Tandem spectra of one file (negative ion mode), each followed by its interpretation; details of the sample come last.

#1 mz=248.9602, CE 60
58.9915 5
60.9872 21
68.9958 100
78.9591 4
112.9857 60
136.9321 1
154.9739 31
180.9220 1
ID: Composition C4F6NaO4-; not identified further. This ion alone may not settle the call. Estimated probability 0.96. Retention time: 307 s.
Fragment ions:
m/z 68.9958 CF3- (loss of C3F3NaO4)
m/z 112.9857 C2F3O2- (loss of C2F3NaO2)
m/z 154.9739 C2F4NaO2- (loss of C2F2O2)

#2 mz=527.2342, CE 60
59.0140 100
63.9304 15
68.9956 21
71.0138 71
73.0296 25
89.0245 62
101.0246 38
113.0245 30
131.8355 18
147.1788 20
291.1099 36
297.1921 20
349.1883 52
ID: Composition C22H39O14-; not identified further. Estimated probability 0.91. Retention time: 303 s.
Fragment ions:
m/z 59.0140 C2H3O2-
m/z 71.0138 C3H3O2-
m/z 73.0296 C3H5O2-
m/z 89.0245 C3H5O3-
m/z 101.0246 C4H5O3-
m/z 113.0245 C5H5O3-
m/z 297.1921 C13H29O7-

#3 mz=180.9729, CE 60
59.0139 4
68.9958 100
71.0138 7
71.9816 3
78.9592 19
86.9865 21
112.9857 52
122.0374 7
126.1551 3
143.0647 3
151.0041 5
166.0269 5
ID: Unassigned. Retention time: 314 s.

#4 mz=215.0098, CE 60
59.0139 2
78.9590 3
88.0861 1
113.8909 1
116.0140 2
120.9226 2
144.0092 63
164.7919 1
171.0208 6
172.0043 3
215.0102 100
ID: Ion C10H3N2O4-, likely [M-H]- of C10H4N2O4; structure open. Estimated probability 0.99. Retention time: 317 s.
Chance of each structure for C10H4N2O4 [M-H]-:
pyrrolo[3,4-f]isoindole-1,3,5,7-tetrone, O=c1[nH]c(=O)c2cc3c(=O)[nH]c(=O)c3cc12, p=49%
pyrrolo[3,4-e]isoindole-1,3,6,8-tetrone, O=c1[nH]c(=O)c2c1ccc1c(=O)[nH]c(=O)c12, p=11%
3,5-diiminofuro[3,4-f][2]benzofuran-1,7-dione, N=c1oc(=O)c2cc3c(=O)oc(=N)c3cc12, p=4%
not listed, p=36%

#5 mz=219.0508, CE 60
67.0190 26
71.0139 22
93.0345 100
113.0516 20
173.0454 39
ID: Composition C8H11O7-; not identified further. Estimated probability 1.00. Retention time: 303 s.
Fragment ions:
m/z 67.0190 C4H3O- (loss of C4H8O6)
m/z 71.0139 C3H3O2- (loss of C5H8O5)
m/z 93.0345 C6H5O- (loss of C2H6O6)
m/z 173.0454 C7H9O5- (loss of CH2O2)

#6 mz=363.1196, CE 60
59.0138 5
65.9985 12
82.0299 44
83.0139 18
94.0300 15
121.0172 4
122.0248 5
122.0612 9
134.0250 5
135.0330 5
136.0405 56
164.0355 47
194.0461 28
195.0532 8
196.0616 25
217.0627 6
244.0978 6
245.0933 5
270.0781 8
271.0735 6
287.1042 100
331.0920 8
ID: Ion C17H19N2O7-, likely [M-H]- of C17H20N2O7; structure open. Estimated probability 0.91. Retention time: 318 s.
Fragment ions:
m/z 59.0138 C2H3O2-
m/z 65.9985 C3NO-
m/z 82.0299 C4H4NO-
m/z 83.0139 C4H3O2-
m/z 94.0300 C5H4NO-
m/z 122.0248 C6H4NO2-
m/z 122.0612 C7H8NO-
m/z 134.0250 C7H4NO2-
m/z 136.0405 C7H6NO2-
m/z 164.0355 C8H6NO3- (loss of C9H13NO4)
m/z 194.0461 C9H8NO4- (loss of C8H11NO3)
m/z 196.0616 C9H10NO4- (loss of C8H9NO3)
m/z 217.0627 C11H9N2O3- (loss of C6H10O4)
m/z 244.0978 C14H14NO3- (loss of C3H5NO4)
m/z 245.0933 C13H13N2O3- (loss of C4H6O4)
m/z 270.0781 C15H12NO4- (loss of C2H7NO3)
m/z 271.0735 C14H11N2O4- (loss of C3H8O3)
m/z 287.1042 C15H15N2O4- (loss of C2H4O3)

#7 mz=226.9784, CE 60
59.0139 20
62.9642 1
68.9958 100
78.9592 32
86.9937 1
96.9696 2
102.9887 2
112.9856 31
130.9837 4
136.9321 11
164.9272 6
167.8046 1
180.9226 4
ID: Composition C4HF6O4-; not identified further. Class: Carboxylic acids and derivatives. Estimated probability 0.98. Retention time: 331 s.
Fragment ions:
m/z 68.9958 CF3- (loss of C3HF3O4)
m/z 112.9856 C2F3O2- (loss of C2HF3O2)

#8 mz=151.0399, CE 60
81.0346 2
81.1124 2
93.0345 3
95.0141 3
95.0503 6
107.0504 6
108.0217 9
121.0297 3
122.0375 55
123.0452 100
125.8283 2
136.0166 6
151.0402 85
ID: Composition C8H7O3-; not identified further. Estimated probability 1.00. Retention time: 300 s.
Fragment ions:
m/z 95.0503 C6H7O- (loss of C2O2)
m/z 107.0504 C7H7O- (loss of CO2)
m/z 122.0375 C7H6O2-•
m/z 123.0452 C7H7O2- (loss of CO)
m/z 151.0402 C8H7O3- precursor

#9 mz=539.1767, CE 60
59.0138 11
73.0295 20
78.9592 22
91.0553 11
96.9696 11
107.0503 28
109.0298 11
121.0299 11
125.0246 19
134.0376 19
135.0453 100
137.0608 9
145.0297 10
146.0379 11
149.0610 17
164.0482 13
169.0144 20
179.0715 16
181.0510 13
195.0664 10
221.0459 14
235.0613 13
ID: Ion C25H31O13-, likely [M-H]- of C25H32O13; structure open. Estimated probability 0.92. Retention time: 309 s.
Fragment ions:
m/z 59.0138 C2H3O2-
m/z 73.0295 C3H5O2-
m/z 91.0553 C7H7-
m/z 107.0503 C7H7O-
m/z 109.0298 C6H5O2-
m/z 121.0299 C7H5O2-
m/z 125.0246 C6H5O3-
m/z 134.0376 C8H6O2-•
m/z 135.0453 C8H7O2-
m/z 137.0608 C8H9O2-
m/z 145.0297 C9H5O2-
m/z 146.0379 C9H6O2-•
m/z 149.0610 C9H9O2-
m/z 164.0482 C9H8O3-•
m/z 169.0144 C7H5O5-
m/z 179.0715 C10H11O3-
m/z 181.0510 C9H9O4-
m/z 195.0664 C10H11O4-
m/z 221.0459 C11H9O5-
m/z 235.0613 C12H11O5-

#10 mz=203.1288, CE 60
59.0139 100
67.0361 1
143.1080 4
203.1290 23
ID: Composition C10H19O4-; not identified further. Estimated probability 1.00. Retention time: 332 s.
Fragment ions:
m/z 59.0139 C2H3O2- (loss of C8H16O2)
m/z 203.1290 C10H19O4- precursor

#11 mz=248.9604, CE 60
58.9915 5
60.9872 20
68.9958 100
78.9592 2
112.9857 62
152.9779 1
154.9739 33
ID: Composition C4F6NaO4-; not identified further. This ion alone may not settle the call. Estimated probability 0.96. Retention time: 325 s.
Fragment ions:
m/z 68.9958 CF3- (loss of C3F3NaO4)
m/z 112.9857 C2F3O2- (loss of C2F3NaO2)
m/z 154.9739 C2F4NaO2- (loss of C2F2O2)

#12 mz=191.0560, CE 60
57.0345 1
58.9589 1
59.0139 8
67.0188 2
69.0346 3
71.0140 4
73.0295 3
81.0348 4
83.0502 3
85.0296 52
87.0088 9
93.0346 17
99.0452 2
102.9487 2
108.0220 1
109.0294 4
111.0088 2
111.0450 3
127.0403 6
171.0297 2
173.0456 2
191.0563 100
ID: C7H12O6, seen as [M-H]-. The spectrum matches Quinic acid, O=C(O)C1(O)CC(O)C(O)C(O)C1 (MSI level 2). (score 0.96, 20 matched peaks). Retention time: 306 s.
Fragment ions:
m/z 57.0345 C3H5O- (loss of C4H6O5)
m/z 59.0139 C2H3O2- acetate or sugar cross-ring ion
m/z 67.0188 C4H3O- (loss of C3H8O5)
m/z 69.0346 C4H5O- (loss of C3H6O5)
m/z 71.0140 C3H3O2- (loss of C4H8O4)
m/z 73.0295 C3H5O2- (loss of C4H6O4)
m/z 81.0348 C5H5O- (loss of C2H6O5)
m/z 83.0502 C5H7O- (loss of C2H4O5)
m/z 85.0296 C4H5O2- (loss of C3H6O4)
m/z 87.0088 C3H3O3- (loss of C4H8O3)
m/z 93.0346 C6H5O- (loss of CH6O5)
m/z 99.0452 C5H7O2- (loss of C2H4O4)
m/z 109.0294 C6H5O2- (loss of CH6O4)
m/z 111.0450 C6H7O2- (loss of CH4O4)
m/z 127.0403 C6H7O3- (loss of CH2O2 + H2O)
m/z 173.0456 C7H9O5- (loss of H2O)
m/z 191.0563 C7H11O6- precursor

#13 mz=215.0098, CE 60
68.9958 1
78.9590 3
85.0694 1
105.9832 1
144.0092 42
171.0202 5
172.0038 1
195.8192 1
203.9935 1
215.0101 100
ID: Ion C10H3N2O4-, likely [M-H]- of C10H4N2O4; structure open. Estimated probability 0.99. Retention time: 326 s.
Chance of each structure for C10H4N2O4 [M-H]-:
pyrrolo[3,4-f]isoindole-1,3,5,7-tetrone, O=c1[nH]c(=O)c2cc3c(=O)[nH]c(=O)c3cc12, p=49%
pyrrolo[3,4-e]isoindole-1,3,6,8-tetrone, O=c1[nH]c(=O)c2c1ccc1c(=O)[nH]c(=O)c12, p=11%
3,5-diiminofuro[3,4-f][2]benzofuran-1,7-dione, N=c1oc(=O)c2cc3c(=O)oc(=N)c3cc12, p=4%
not listed, p=36%

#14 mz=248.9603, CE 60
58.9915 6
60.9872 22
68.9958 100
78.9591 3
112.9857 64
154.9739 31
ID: Composition C4F6NaO4-; not identified further. This ion alone may not settle the call. Estimated probability 0.96. Retention time: 316 s.
Fragment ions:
m/z 68.9958 CF3- (loss of C3F3NaO4)
m/z 112.9857 C2F3O2- (loss of C2F3NaO2)
m/z 154.9739 C2F4NaO2- (loss of C2F2O2)

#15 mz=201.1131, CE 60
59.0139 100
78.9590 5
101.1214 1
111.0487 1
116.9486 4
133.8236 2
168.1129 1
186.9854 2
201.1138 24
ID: Composition C10H17O4-; not identified further. Estimated probability 1.00. Retention time: 307 s.
Fragment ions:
m/z 59.0139 C2H3O2- (loss of C8H14O2)
m/z 201.1138 C10H17O4- precursor

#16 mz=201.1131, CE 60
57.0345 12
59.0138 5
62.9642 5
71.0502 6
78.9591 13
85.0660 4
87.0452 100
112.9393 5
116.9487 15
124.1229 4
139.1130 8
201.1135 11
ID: Ion C10H17O4-, likely [M-H]- of C10H18O4; structure open. Estimated probability 0.94. Retention time: 298 s.
Fragment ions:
m/z 57.0345 C3H5O- (loss of C7H12O3)
m/z 59.0138 C2H3O2- (loss of C8H14O2)
m/z 71.0502 C4H7O- (loss of C6H10O3)
m/z 87.0452 C4H7O2- (loss of C6H10O2)
m/z 139.1130 C9H15O- (loss of CH2O3)
m/z 201.1135 C10H17O4- precursor

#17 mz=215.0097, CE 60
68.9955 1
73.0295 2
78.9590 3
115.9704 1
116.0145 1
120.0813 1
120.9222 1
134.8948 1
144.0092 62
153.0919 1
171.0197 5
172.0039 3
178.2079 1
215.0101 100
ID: Ion C10H3N2O4-, likely [M-H]- of C10H4N2O4; structure open. Estimated probability 0.99. Retention time: 308 s.
Chance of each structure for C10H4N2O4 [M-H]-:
pyrrolo[3,4-f]isoindole-1,3,5,7-tetrone, O=c1[nH]c(=O)c2cc3c(=O)[nH]c(=O)c3cc12, p=49%
pyrrolo[3,4-e]isoindole-1,3,6,8-tetrone, O=c1[nH]c(=O)c2c1ccc1c(=O)[nH]c(=O)c12, p=11%
3,5-diiminofuro[3,4-f][2]benzofuran-1,7-dione, N=c1oc(=O)c2cc3c(=O)oc(=N)c3cc12, p=4%
not listed, p=36%

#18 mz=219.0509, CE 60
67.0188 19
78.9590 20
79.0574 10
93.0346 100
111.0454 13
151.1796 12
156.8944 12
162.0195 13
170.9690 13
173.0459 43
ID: Composition C8H11O7-; not identified further. Estimated probability 1.00. Retention time: 331 s.
Fragment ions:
m/z 67.0188 C4H3O- (loss of C4H8O6)
m/z 93.0346 C6H5O- (loss of C2H6O6)
m/z 111.0454 C6H7O2- (loss of C2H4O5)
m/z 173.0459 C7H9O5- (loss of CH2O2)

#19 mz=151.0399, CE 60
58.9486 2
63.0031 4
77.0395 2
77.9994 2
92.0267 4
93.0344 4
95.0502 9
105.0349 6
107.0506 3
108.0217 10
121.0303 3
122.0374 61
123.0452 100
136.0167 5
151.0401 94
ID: Composition C8H7O3-; not identified further. Estimated probability 1.00. Retention time: 312 s.
Fragment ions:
m/z 95.0502 C6H7O- (loss of C2O2)
m/z 105.0349 C7H5O- (loss of CH2O2)
m/z 122.0374 C7H6O2-•
m/z 123.0452 C7H7O2- (loss of CO)
m/z 151.0401 C8H7O3- precursor

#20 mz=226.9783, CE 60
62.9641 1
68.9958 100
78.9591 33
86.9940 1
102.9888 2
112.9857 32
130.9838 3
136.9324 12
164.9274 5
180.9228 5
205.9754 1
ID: Composition C4HF6O4-; not identified further. Class: Carboxylic acids and derivatives. Estimated probability 0.98. Retention time: 320 s.
Fragment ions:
m/z 68.9958 CF3- (loss of C3HF3O4)
m/z 112.9857 C2F3O2- (loss of C2HF3O2)

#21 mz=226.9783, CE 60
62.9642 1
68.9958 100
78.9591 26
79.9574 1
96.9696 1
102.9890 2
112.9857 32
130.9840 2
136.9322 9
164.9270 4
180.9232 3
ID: Composition C4HF6O4-; not identified further. Class: Carboxylic acids and derivatives. Estimated probability 0.98. Retention time: 311 s.
Fragment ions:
m/z 68.9958 CF3- (loss of C3HF3O4)
m/z 112.9857 C2F3O2- (loss of C2HF3O2)

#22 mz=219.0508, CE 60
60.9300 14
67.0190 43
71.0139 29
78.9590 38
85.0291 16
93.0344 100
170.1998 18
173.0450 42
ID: Composition C8H11O7-; not identified further. Estimated probability 0.99. Retention time: 312 s.
Fragment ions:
m/z 67.0190 C4H3O- (loss of C4H8O6)
m/z 71.0139 C3H3O2- (loss of C5H8O5)
m/z 85.0291 C4H5O2- (loss of C4H6O5)
m/z 93.0344 C6H5O- (loss of C2H6O6)
m/z 173.0450 C7H9O5- (loss of CH2O2)

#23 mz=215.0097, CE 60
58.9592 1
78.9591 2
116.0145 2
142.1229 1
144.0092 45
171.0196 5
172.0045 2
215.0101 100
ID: Ion C10H3N2O4-, likely [M-H]- of C10H4N2O4; structure open. Estimated probability 0.99. Retention time: 299 s.
Chance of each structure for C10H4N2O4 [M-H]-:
pyrrolo[3,4-f]isoindole-1,3,5,7-tetrone, O=c1[nH]c(=O)c2cc3c(=O)[nH]c(=O)c3cc12, p=49%
pyrrolo[3,4-e]isoindole-1,3,6,8-tetrone, O=c1[nH]c(=O)c2c1ccc1c(=O)[nH]c(=O)c12, p=11%
3,5-diiminofuro[3,4-f][2]benzofuran-1,7-dione, N=c1oc(=O)c2cc3c(=O)oc(=N)c3cc12, p=4%
not listed, p=36%

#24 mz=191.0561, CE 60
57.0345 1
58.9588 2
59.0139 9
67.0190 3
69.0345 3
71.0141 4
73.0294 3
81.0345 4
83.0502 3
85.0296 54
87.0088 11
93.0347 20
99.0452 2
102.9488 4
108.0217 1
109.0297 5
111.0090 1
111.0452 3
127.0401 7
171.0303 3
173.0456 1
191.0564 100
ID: C7H12O6, seen as [M-H]-. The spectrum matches Quinic acid, O=C(O)C1(O)CC(O)C(O)C(O)C1 (MSI level 2). Class: Organooxygen compounds. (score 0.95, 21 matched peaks). Retention time: 324 s.
Fragment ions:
m/z 57.0345 C3H5O- (loss of C4H6O5)
m/z 59.0139 C2H3O2- acetate or sugar cross-ring ion
m/z 67.0190 C4H3O- (loss of C3H8O5)
m/z 69.0345 C4H5O- (loss of C3H6O5)
m/z 71.0141 C3H3O2- (loss of C4H8O4)
m/z 73.0294 C3H5O2- (loss of C4H6O4)
m/z 81.0345 C5H5O- (loss of C2H6O5)
m/z 83.0502 C5H7O- (loss of C2H4O5)
m/z 85.0296 C4H5O2- (loss of C3H6O4)
m/z 87.0088 C3H3O3- (loss of C4H8O3)
m/z 93.0347 C6H5O- (loss of CH6O5)
m/z 99.0452 C5H7O2- (loss of C2H4O4)
m/z 109.0297 C6H5O2- (loss of CH6O4)
m/z 111.0452 C6H7O2- (loss of CH4O4)
m/z 127.0401 C6H7O3- (loss of CH2O2 + H2O)
m/z 173.0456 C7H9O5- (loss of H2O)
m/z 191.0564 C7H11O6- precursor

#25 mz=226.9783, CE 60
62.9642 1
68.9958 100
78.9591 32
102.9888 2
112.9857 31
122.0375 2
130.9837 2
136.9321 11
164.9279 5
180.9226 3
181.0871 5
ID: Composition C4HF6O4-; not identified further. Estimated probability 0.98. Retention time: 302 s.
Fragment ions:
m/z 68.9958 CF3- (loss of C3HF3O4)
m/z 112.9857 C2F3O2- (loss of C2HF3O2)

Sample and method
Source: Quercus ilex
Mass spectrometer: Thermo Q Exactive Orbitrap
Method: negative mode
Material: leaf
Treatment: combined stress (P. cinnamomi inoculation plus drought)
Time: day 12
Sample: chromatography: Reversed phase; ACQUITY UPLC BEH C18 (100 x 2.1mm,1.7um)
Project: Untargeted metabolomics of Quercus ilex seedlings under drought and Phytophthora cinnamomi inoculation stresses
